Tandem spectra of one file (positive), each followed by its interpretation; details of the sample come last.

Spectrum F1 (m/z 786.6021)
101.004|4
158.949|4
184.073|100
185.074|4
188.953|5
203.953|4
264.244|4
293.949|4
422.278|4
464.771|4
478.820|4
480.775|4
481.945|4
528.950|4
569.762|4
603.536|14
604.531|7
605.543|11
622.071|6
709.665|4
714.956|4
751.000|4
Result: Lipid: PC 36:2 (C44H84NO8P, [M+H]+). It comes off at 413 s.
Assigned peaks: 604.531: C38H70NO4+; 603.536: C39H71O4+; 184.073: C5H15NO4P+; 158.949: C4O5P+

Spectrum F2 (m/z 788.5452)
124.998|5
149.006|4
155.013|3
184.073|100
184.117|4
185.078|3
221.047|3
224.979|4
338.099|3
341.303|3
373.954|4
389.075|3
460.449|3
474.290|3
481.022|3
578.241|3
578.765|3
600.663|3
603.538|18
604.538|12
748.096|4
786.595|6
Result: C42H79NO10P+; most likely C42H78NO10P as [M+H]+. No structure assigned. Class: Glycerophospholipids. It comes off at 426 s.
Assigned peaks: 603.538: C39H71O4+; 184.073: C5H15NO4P+

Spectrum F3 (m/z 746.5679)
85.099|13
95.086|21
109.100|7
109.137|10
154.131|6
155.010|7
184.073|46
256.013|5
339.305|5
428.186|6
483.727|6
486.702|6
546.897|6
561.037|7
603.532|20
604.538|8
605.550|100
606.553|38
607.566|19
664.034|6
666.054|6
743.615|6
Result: Ion formula C41H81NO8P+; adduct and structure open. Class: Glycerophospholipids. It comes off at 531 s.
Assigned peaks: 607.566: C39H75O4+; 605.550: C39H73O4+; 603.532: C39H71O4+; 339.305: C25H39+; 184.073: C5H15NO4P+; 155.010: C3H8O5P+; 95.086: C7H11+

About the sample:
Acquired on: maXis
Study design: Untargeted LC-MS/MS metabolomics of human breast milk samples from healthy donors, extracted with methanol-water and run in plates alongside solvent blanks. The deposit is a sample collection without an intervention or group comparison.
Run type: blank
Method: positive ESI, C18 RP-UPLC, maXis Impact, methanol blank
Keywords: breast milk, GNPS, SEED CMI
